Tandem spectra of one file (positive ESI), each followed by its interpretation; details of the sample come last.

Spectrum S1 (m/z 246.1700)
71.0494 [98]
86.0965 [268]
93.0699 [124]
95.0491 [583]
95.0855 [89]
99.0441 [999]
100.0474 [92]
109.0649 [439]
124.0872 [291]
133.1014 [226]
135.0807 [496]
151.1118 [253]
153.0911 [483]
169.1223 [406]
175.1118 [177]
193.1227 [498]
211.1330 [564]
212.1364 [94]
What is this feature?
Ion formula C12H24NO4+; adduct and structure open. (p = 0.99). Elutes at 2.2 min.
Fragment ions: 71.0494 C4H7O+; 93.0699 C7H9+; 95.0491 C6H7O+; 95.0855 C7H11+; 99.0441 C5H7O2+; 109.0649 C7H9O+; 133.1014 C10H13+; 135.0807 C9H11O+; 151.1118 C10H15O+; 153.0911 C9H13O2+; 169.1223 C10H17O2+; 175.1118 C12H15O+; 193.1227 C12H17O2+; 211.1330 C12H19O3+

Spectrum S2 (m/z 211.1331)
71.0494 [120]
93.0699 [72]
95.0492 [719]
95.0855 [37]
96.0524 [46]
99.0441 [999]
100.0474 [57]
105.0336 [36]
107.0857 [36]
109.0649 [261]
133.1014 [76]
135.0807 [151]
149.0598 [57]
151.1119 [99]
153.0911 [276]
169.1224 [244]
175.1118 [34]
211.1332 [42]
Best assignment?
Ion formula C12H19O3+; adduct and structure open. (p = 1.00). Elutes at 2.3 min.
Fragment ions: 71.0494 C4H7O+; 93.0699 C7H9+; 95.0492 C6H7O+; 99.0441 C5H7O2+; 109.0649 C7H9O+; 133.1014 C10H13+; 135.0807 C9H11O+; 149.0598 C9H9O2+; 151.1119 C10H15O+; 153.0911 C9H13O2+; 169.1224 C10H17O2+; 211.1332 C12H19O3+ (precursor)

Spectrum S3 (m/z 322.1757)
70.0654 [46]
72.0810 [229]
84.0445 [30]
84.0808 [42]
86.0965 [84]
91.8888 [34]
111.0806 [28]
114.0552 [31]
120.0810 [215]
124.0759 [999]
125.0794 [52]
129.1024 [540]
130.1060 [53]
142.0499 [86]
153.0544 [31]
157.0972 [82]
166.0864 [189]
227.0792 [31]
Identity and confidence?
Ion C16H24N3O4+, likely [M+H]+ of C16H23N3O4; structure open. (p = 0.98). Elutes at 2.5 min.
Fragment ions: 70.0654 C4H8N+; 72.0810 C4H10N+; 84.0808 C5H10N+; 86.0965 C5H12N+; 120.0810 C8H10N+; 124.0759 C7H10NO+; 129.1024 C6H13N2O+; 142.0499 C6H8NO3+; 157.0972 C7H13N2O2+; 166.0864 C9H12NO2+

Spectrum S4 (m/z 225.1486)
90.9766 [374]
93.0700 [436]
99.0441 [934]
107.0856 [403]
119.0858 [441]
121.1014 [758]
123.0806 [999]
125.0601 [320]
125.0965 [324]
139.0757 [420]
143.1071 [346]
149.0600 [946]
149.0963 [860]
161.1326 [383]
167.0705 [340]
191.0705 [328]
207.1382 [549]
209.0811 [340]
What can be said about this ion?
Ion formula C13H21O3+; adduct and structure open. (p = 1.00). Elutes at 2.5 min.
Fragment ions: 93.0700 C7H9+; 99.0441 C5H7O2+; 107.0856 C8H11+; 119.0858 C9H11+; 121.1014 C9H13+; 123.0806 C8H11O+; 125.0601 C7H9O2+; 125.0965 C8H13O+; 139.0757 C8H11O2+; 143.1071 C8H15O2+; 149.0963 C10H13O+; 161.1326 C12H17+; 167.0705 C9H11O3+; 207.1382 C13H19O2+

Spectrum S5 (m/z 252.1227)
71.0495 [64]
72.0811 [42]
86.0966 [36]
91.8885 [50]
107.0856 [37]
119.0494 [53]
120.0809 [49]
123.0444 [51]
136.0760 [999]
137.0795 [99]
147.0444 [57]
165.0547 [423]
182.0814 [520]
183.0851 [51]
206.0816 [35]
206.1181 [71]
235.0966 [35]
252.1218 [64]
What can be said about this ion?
[M+H]+ of C13H17NO4. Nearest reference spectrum Tyr-C4:0, CCCC(=O)NC(Cc1ccc(O)cc1)C(=O)O; the fit is partial, so an isomer is as likely. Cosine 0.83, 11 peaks. Elutes at 2.6 min.
Fragment ions: 71.0495 C4H7O+; 119.0494 C8H7O+; 120.0809 C8H10N+; 123.0444 C7H7O2+; 136.0760 C8H10NO+; 147.0444 C9H7O2+; 165.0547 C9H9O3+; 182.0814 C9H12NO3+; 206.1181 C12H16NO2+; 252.1218 C13H18NO4+ (precursor)

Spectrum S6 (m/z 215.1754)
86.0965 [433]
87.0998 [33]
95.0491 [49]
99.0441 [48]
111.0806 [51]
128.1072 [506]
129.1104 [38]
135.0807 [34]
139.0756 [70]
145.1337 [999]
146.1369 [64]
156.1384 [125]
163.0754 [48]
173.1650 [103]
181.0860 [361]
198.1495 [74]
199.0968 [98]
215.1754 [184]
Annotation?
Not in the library, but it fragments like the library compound (CCC(=O)NCCCCCNC(C)=O) offset by +14.0157 = +CH2. 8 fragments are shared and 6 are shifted. That gives C11H22N2O2 ([M+H]+). The scaffold is a hypothesis. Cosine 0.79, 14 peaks. Elutes at 2.3 min.
Fragment ions: 86.0965 C5H12N+; 95.0491 C6H7O+; 128.1072 C7H14NO+; 145.1337 C7H17N2O+; 156.1384 C9H18NO+; 173.1650 C9H21N2O+; 198.1495 C11H20NO2+; 215.1754 C11H23N2O2+ (precursor)

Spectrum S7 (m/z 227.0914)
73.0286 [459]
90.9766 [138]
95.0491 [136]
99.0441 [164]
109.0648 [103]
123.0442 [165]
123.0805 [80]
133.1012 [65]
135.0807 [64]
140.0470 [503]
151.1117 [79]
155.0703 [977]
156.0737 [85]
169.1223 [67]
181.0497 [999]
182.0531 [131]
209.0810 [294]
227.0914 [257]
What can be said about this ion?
Ion C11H15O5+, likely [M+H]+ of C11H14O5; structure open. Class: Organooxygen compounds. (p = 1.00). Elutes at 2.4 min.
Ranked candidates for C11H14O5 [M+H]+: COc1cc(C(=O)CCO)cc(OC)c1O 0.44; COc1cc(C(=O)CCO)cc(CO)c1O 0.03; not listed 0.53
Fragment ions: 73.0286 C3H5O2+; 95.0491 C6H7O+; 99.0441 C5H7O2+; 109.0648 C7H9O+; 123.0442 C7H7O2+; 123.0805 C8H11O+; 135.0807 C9H11O+; 140.0470 C7H8O3+•; 155.0703 C8H11O3+; 181.0497 C9H9O4+; 209.0810 C11H13O4+; 227.0914 C11H15O5+ (precursor)

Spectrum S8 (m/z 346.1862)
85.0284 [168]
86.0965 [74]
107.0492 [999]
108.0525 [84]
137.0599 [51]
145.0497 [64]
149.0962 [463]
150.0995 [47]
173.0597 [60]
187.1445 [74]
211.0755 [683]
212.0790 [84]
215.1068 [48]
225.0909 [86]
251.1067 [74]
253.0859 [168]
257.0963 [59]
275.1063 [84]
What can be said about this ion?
Ion C16H28NO7+, likely [M+NH4]+ of C16H24O7; structure open. (p = 0.98). Elutes at 2.5 min.
Ranked candidates for C16H24O7 [M+NH4]+: Rhododendrin, CC(CCc1ccc(O)cc1)OC1OC(CO)C(O)C(O)C1O 0.46; CC(O)CCc1ccc(OC2OC(CO)C(O)C(O)C2O)cc1 0.17; not listed 0.37
Fragment ions: 85.0284 C4H5O2+; 107.0492 C7H7O+; 137.0599 C8H9O2+; 145.0497 C6H9O4+; 149.0962 C10H13O+; 173.0597 C11H9O2+; 215.1068 C14H15O2+

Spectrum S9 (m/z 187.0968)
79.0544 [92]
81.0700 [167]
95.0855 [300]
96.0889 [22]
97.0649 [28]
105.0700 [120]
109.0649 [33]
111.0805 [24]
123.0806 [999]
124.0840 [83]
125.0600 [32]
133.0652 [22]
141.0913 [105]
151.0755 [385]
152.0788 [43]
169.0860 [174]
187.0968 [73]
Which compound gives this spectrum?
Ion formula C9H15O4+; adduct and structure open. (p = 1.00). Elutes at 2.2 min.
Fragment ions: 79.0544 C6H7+; 81.0700 C6H9+; 95.0855 C7H11+; 105.0700 C8H9+; 123.0806 C8H11O+; 141.0913 C8H13O2+; 151.0755 C9H11O2+; 169.0860 C9H13O3+; 187.0968 C9H15O4+ (precursor)

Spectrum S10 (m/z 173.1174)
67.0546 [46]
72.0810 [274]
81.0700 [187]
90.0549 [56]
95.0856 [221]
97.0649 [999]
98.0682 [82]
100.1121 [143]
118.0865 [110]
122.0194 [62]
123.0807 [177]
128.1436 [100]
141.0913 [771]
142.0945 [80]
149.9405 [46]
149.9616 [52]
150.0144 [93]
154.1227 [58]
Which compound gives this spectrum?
Ion C9H17O3+, likely [M+H]+ of C9H16O3; structure open. (p = 0.95). Elutes at 2.2 min.
Fragment ions: 67.0546 C5H7+; 81.0700 C6H9+; 95.0856 C7H11+; 97.0649 C6H9O+; 123.0807 C8H11O+; 141.0913 C8H13O2+

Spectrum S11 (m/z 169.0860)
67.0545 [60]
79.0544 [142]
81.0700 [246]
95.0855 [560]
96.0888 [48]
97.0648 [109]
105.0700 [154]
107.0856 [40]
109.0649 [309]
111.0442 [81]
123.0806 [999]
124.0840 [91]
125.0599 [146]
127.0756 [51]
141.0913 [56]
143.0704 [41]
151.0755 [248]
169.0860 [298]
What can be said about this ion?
Ion formula C9H13O3+; adduct and structure open. (p = 1.00). Elutes at 2.2 min.
Fragment ions: 67.0545 C5H7+; 79.0544 C6H7+; 81.0700 C6H9+; 95.0855 C7H11+; 97.0648 C6H9O+; 105.0700 C8H9+; 107.0856 C8H11+; 109.0649 C7H9O+; 111.0442 C6H7O2+; 123.0806 C8H11O+; 125.0599 C7H9O2+; 127.0756 C7H11O2+; 141.0913 C8H13O2+; 143.0704 C7H11O3+; 151.0755 C9H11O2+; 169.0860 C9H13O3+ (precursor)

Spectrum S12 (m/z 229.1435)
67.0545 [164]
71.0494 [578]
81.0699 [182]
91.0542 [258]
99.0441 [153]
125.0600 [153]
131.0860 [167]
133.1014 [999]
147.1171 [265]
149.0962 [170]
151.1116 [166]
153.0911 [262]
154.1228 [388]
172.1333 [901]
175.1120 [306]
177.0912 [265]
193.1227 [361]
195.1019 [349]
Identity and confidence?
Ion C12H21O4+, likely [M+H]+ of C12H20O4; structure open. (p = 0.93). Elutes at 2.4 min.
Fragment ions: 67.0545 C5H7+; 71.0494 C4H7O+; 81.0699 C6H9+; 91.0542 C7H7+; 99.0441 C5H7O2+; 125.0600 C7H9O2+; 131.0860 C10H11+; 133.1014 C10H13+; 147.1171 C11H15+; 149.0962 C10H13O+; 151.1116 C10H15O+; 153.0911 C9H13O2+; 175.1120 C12H15O+; 177.0912 C11H13O2+; 193.1227 C12H17O2+; 195.1019 C11H15O3+

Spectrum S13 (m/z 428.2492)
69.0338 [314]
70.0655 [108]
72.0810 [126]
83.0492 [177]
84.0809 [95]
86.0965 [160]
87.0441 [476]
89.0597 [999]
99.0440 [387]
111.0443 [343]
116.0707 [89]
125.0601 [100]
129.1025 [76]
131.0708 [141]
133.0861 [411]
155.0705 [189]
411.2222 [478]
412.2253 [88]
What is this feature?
Ion formula C18H38NO10+; adduct and structure open. (p = 0.94). Elutes at 2.4 min.
Fragment ions: 69.0338 C4H5O+; 83.0492 C5H7O+; 87.0441 C4H7O2+; 89.0597 C4H9O2+; 99.0440 C5H7O2+; 111.0443 C6H7O2+; 125.0601 C7H9O2+; 131.0708 C6H11O3+; 133.0861 C6H13O3+; 155.0705 C8H11O3+; 411.2222 C18H35O10+

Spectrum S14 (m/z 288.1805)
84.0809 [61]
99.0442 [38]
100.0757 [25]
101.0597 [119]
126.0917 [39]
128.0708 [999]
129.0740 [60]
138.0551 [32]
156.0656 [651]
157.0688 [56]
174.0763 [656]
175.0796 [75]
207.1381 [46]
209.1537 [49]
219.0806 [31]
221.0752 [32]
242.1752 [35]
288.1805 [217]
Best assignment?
Ion C14H26NO5+, likely [M+H]+ of C14H25NO5; structure open. Class: Carboxylic acids and derivatives. (p = 0.89). Elutes at 2.7 min.
Fragment ions: 84.0809 C5H10N+; 101.0597 C5H9O2+; 128.0708 C6H10NO2+; 156.0656 C7H10NO3+; 174.0763 C7H12NO4+; 207.1381 C13H19O2+; 209.1537 C13H21O2+; 288.1805 C14H26NO5+ (precursor)

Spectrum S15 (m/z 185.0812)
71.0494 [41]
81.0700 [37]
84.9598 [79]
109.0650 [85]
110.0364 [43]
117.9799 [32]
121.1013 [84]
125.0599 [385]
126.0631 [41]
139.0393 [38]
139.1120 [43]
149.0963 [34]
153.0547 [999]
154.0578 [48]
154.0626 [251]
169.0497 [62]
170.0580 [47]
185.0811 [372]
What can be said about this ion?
Ion C9H13O4+, likely [M+H]+ of C9H12O4; structure open. (p = 0.95). Elutes at 2.6 min.
Ranked candidates for C9H12O4 [M+H]+: 3,4,5-Trimethoxyphenol, COc1cc(O)cc(OC)c1OC 0.27; 2,4,5-trimethoxyphenol, COc1cc(OC)c(OC)cc1O 0.14; 2,4,6-Trimethoxyphenol, COc1cc(OC)c(O)c(OC)c1 0.03; not listed 0.56
Fragment ions: 71.0494 C4H7O+; 109.0650 C7H9O+; 125.0599 C7H9O2+; 153.0547 C8H9O3+; 154.0626 C8H10O3+•; 169.0497 C8H9O4+; 185.0811 C9H13O4+ (precursor)

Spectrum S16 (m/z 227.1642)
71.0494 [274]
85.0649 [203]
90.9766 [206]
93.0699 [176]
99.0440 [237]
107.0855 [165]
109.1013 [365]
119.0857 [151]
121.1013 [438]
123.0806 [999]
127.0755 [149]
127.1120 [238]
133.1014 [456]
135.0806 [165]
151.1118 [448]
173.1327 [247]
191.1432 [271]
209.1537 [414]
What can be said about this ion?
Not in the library, but it fragments like 7-methylidene-10-oxo-4-propan-2-ylundec-5-enoic acid (C=C(C=CC(CCC(=O)O)C(C)C)CCC(C)=O) offset by -26.0157 = -C2H2. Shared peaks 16, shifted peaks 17. So [M+H]+ of C13H22O3. The formula is firmer than the structure. Elutes at 2.6 min.
Fragment ions: 71.0494 C4H7O+; 85.0649 C5H9O+; 93.0699 C7H9+; 99.0440 C5H7O2+; 107.0855 C8H11+; 109.1013 C8H13+; 119.0857 C9H11+; 121.1013 C9H13+; 123.0806 C8H11O+; 127.0755 C7H11O2+; 127.1120 C8H15O+; 133.1014 C10H13+; 151.1118 C10H15O+; 173.1327 C13H17+; 191.1432 C13H19O+; 209.1537 C13H21O2+

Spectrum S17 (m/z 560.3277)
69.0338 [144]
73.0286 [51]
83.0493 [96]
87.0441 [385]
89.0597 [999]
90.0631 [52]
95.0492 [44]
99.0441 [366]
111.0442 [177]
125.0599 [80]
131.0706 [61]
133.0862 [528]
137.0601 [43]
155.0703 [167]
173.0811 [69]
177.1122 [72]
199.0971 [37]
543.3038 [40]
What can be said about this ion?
Ion C24H50NO13+, likely [M+NH4]+ of C24H46O13; structure open. (p = 0.98). Elutes at 2.6 min.
Fragment ions: 69.0338 C4H5O+; 73.0286 C3H5O2+; 83.0493 C5H7O+; 87.0441 C4H7O2+; 89.0597 C4H9O2+; 95.0492 C6H7O+; 99.0441 C5H7O2+; 111.0442 C6H7O2+; 125.0599 C7H9O2+; 131.0706 C6H11O3+; 133.0862 C6H13O3+; 137.0601 C8H9O2+; 155.0703 C8H11O3+; 173.0811 C8H13O4+; 177.1122 C8H17O4+

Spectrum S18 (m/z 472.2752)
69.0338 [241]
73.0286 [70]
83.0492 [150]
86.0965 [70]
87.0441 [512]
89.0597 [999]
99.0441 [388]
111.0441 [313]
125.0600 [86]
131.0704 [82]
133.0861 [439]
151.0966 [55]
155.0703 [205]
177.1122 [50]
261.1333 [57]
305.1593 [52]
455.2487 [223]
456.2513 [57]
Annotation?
Ion formula C20H42NO11+; adduct and structure open. (p = 0.97). Elutes at 2.5 min.
Fragment ions: 69.0338 C4H5O+; 73.0286 C3H5O2+; 83.0492 C5H7O+; 87.0441 C4H7O2+; 89.0597 C4H9O2+; 99.0441 C5H7O2+; 111.0441 C6H7O2+; 125.0600 C7H9O2+; 131.0704 C6H11O3+; 133.0861 C6H13O3+; 151.0966 C6H15O4+; 155.0703 C8H11O3+; 177.1122 C8H17O4+; 455.2487 C20H39O11+

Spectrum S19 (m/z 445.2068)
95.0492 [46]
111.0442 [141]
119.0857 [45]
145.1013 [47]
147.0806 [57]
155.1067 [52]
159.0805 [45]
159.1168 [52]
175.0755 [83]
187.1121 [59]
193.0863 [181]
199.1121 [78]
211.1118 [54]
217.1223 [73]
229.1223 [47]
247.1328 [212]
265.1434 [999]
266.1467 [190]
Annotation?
Level 2: C21H32O10 | [M+H]+ | C1(O)(C=CC(C)=CC(=O)O)C2(C)COC1(C)CC(OC1OC(CO)C(O)C(O)C1O)C2 Stereochemistry is not determined. Class: Prenol lipids. Elutes at 2.5 min.
Fragment ions: 95.0492 C6H7O+; 111.0442 C6H7O2+; 119.0857 C9H11+; 145.1013 C11H13+; 147.0806 C10H11O+; 159.0805 C11H11O+; 159.1168 C12H15+; 175.0755 C11H11O2+; 187.1121 C13H15O+; 193.0863 C11H13O3+; 199.1121 C14H15O+; 211.1118 C15H15O+; 217.1223 C14H17O2+; 229.1223 C15H17O2+; 247.1328 C15H19O3+; 265.1434 C15H21O4+

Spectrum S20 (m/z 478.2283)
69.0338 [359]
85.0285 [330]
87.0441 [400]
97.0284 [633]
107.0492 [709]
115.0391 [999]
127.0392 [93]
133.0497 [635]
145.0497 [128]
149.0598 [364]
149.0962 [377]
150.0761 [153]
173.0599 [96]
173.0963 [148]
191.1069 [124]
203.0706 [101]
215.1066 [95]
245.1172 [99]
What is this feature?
Level 2: C21H32O11 | [M+NH4]+ | CC(CCc1ccc(O)cc1)OC1OC(COC2OCC(O)(CO)C2O)C(O)C(O)C1O No standard was run, so an isomer is possible. (Lipids and lipid-like molecules > Fatty Acyls). Elutes at 2.5 min.
Fragment ions: 69.0338 C4H5O+; 85.0285 C4H5O2+; 87.0441 C4H7O2+; 97.0284 C5H5O2+; 107.0492 C7H7O+; 115.0391 C5H7O3+; 127.0392 C6H7O3+; 133.0497 C5H9O4+; 145.0497 C6H9O4+; 149.0598 C9H9O2+; 149.0962 C10H13O+; 150.0761 C5H12NO4+; 173.0599 C11H9O2+; 173.0963 C12H13O+; 191.1069 C12H15O2+; 203.0706 C12H11O3+; 215.1066 C14H15O2+; 245.1172 C15H17O3+

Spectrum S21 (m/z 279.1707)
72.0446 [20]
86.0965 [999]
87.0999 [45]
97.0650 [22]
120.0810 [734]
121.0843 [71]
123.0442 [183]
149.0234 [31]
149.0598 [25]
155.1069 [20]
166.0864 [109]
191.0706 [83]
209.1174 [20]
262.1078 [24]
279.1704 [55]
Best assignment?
C15H22N2O3, [M+H]+: H-Leu-Phe-OH or an isomer (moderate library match). CC(C)CC(N)C(=O)NC(Cc1ccccc1)C(=O)O. (Organic acids and derivatives > Carboxylic acids and derivatives). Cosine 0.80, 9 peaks. Elutes at 2.6 min.
Fragment ions: 86.0965 C5H12N+; 97.0650 C6H9O+; 120.0810 C8H10N+; 149.0234 C8H5O3+; 166.0864 C9H12NO2+; 279.1704 C15H23N2O3+ (precursor)

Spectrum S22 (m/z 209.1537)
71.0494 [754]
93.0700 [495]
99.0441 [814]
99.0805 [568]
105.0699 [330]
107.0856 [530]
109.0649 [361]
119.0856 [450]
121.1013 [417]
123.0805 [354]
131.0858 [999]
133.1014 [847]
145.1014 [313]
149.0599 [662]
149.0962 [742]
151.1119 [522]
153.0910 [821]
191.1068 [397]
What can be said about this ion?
Precursor ion composition C13H21O2+; no structure assigned. Elutes at 2.5 min.
Fragment ions: 71.0494 C4H7O+; 93.0700 C7H9+; 99.0441 C5H7O2+; 99.0805 C6H11O+; 105.0699 C8H9+; 107.0856 C8H11+; 109.0649 C7H9O+; 119.0856 C9H11+; 121.1013 C9H13+; 123.0805 C8H11O+; 131.0858 C10H11+; 133.1014 C10H13+; 145.1014 C11H13+; 149.0962 C10H13O+; 151.1119 C10H15O+; 153.0910 C9H13O2+

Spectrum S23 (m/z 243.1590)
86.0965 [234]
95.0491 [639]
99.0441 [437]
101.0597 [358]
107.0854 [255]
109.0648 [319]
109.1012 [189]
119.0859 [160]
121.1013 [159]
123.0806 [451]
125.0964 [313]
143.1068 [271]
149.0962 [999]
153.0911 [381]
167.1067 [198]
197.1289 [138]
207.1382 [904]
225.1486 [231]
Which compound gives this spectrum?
Level 4: C13H23O4+. Elutes at 2.4 min.
Fragment ions: 95.0491 C6H7O+; 99.0441 C5H7O2+; 101.0597 C5H9O2+; 107.0854 C8H11+; 109.0648 C7H9O+; 109.1012 C8H13+; 119.0859 C9H11+; 121.1013 C9H13+; 123.0806 C8H11O+; 125.0964 C8H13O+; 143.1068 C8H15O2+; 149.0962 C10H13O+; 153.0911 C9H13O2+; 167.1067 C10H15O2+; 207.1382 C13H19O2+; 225.1486 C13H21O3+

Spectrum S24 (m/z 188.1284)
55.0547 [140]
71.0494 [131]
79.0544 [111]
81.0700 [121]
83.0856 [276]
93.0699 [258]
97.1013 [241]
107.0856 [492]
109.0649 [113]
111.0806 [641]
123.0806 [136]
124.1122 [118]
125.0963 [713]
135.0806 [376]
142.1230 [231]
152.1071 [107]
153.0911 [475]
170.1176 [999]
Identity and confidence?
Ion formula C9H18NO3+; adduct and structure open. (p = 1.00). Elutes at 2.5 min.
Fragment ions: 55.0547 C4H7+; 71.0494 C4H7O+; 79.0544 C6H7+; 81.0700 C6H9+; 83.0856 C6H11+; 93.0699 C7H9+; 97.1013 C7H13+; 107.0856 C8H11+; 109.0649 C7H9O+; 111.0806 C7H11O+; 123.0806 C8H11O+; 125.0963 C8H13O+; 135.0806 C9H11O+; 152.1071 C9H14NO+; 153.0911 C9H13O2+; 170.1176 C9H16NO2+

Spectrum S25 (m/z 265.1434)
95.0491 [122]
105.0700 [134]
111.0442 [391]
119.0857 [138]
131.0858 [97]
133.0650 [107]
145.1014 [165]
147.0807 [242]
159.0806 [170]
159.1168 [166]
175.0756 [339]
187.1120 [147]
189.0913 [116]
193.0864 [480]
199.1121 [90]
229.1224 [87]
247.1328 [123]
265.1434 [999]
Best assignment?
Ion formula C15H21O4+; adduct and structure open. (p = 1.00). Elutes at 2.5 min.
Fragment ions: 95.0491 C6H7O+; 105.0700 C8H9+; 111.0442 C6H7O2+; 119.0857 C9H11+; 131.0858 C10H11+; 133.0650 C9H9O+; 145.1014 C11H13+; 147.0807 C10H11O+; 159.0806 C11H11O+; 159.1168 C12H15+; 175.0756 C11H11O2+; 187.1120 C13H15O+; 189.0913 C12H13O2+; 193.0864 C11H13O3+; 199.1121 C14H15O+; 229.1224 C15H17O2+; 247.1328 C15H19O3+; 265.1434 C15H21O4+ (precursor)

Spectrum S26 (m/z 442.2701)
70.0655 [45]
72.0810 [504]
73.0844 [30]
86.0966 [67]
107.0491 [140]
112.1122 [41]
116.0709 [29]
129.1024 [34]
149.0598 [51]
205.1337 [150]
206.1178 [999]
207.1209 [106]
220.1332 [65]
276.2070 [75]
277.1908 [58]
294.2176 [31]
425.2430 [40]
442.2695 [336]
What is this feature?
Ion C25H36N3O4+, likely [M+H]+ of C25H35N3O4; structure open. Class: Phenols. (p = 0.95). Elutes at 2.6 min.
Ranked candidates for C25H35N3O4 [M+H]+: NCCCCN(CCCNC(=O)CCc1ccc(O)cc1)C(=O)CCc1ccc(O)cc1 (in silico) 0.17; O=C(CCc1ccc(O)cc1)NCCCCNCCCNC(=O)CCc1ccc(O)cc1 (in silico) 0.03; not listed 0.80
Fragment ions: 70.0655 C4H8N+; 72.0810 C4H10N+; 86.0966 C5H12N+; 107.0491 C7H7O+; 112.1122 C7H14N+; 149.0598 C9H9O2+; 205.1337 C12H17N2O+; 206.1178 C12H16NO2+; 220.1332 C13H18NO2+; 276.2070 C16H26N3O+; 277.1908 C16H25N2O2+; 425.2430 C25H33N2O4+; 442.2695 C25H36N3O4+ (precursor)

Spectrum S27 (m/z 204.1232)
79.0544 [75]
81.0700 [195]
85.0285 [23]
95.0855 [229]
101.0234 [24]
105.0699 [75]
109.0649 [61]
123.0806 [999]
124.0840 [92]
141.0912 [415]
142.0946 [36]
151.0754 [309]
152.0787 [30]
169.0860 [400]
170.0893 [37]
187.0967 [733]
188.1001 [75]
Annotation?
Ion formula C9H18NO4+; adduct and structure open. (p = 1.00). Elutes at 2.4 min.
Fragment ions: 79.0544 C6H7+; 81.0700 C6H9+; 95.0855 C7H11+; 105.0699 C8H9+; 109.0649 C7H9O+; 123.0806 C8H11O+; 141.0912 C8H13O2+; 151.0754 C9H11O2+; 169.0860 C9H13O3+; 187.0967 C9H15O4+

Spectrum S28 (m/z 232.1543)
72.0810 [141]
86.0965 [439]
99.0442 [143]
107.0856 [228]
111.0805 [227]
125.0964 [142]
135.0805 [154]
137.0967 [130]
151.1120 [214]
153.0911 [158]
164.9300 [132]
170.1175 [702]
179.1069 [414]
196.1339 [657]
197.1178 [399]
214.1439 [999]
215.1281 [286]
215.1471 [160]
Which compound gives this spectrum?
Ion formula C11H22NO4+; adduct and structure open. (p = 0.94). Elutes at 2.5 min.
Fragment ions: 72.0810 C4H10N+; 86.0965 C5H12N+; 99.0442 C5H7O2+; 107.0856 C8H11+; 111.0805 C7H11O+; 125.0964 C8H13O+; 135.0805 C9H11O+; 137.0967 C9H13O+; 151.1120 C10H15O+; 153.0911 C9H13O2+; 170.1175 C9H16NO2+; 179.1069 C11H15O2+; 196.1339 C11H18NO2+; 197.1178 C11H17O3+; 214.1439 C11H20NO3+; 215.1281 C11H19O4+

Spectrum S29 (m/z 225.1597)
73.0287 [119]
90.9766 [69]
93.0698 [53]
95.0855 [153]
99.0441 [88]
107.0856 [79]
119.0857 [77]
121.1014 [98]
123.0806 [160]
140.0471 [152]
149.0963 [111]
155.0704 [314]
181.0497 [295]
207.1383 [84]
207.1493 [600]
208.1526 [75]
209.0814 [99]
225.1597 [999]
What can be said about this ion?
Ion C12H21N2O2+, likely [M+H]+ of C12H20N2O2; structure open. (p = 0.94). Elutes at 2.4 min.
Fragment ions: 73.0287 C3H5O2+; 93.0698 C7H9+; 95.0855 C7H11+; 99.0441 C5H7O2+; 107.0856 C8H11+; 119.0857 C9H11+; 121.1014 C9H13+; 123.0806 C8H11O+; 149.0963 C10H13O+; 207.1493 C12H19N2O+; 225.1597 C12H21N2O2+ (precursor)

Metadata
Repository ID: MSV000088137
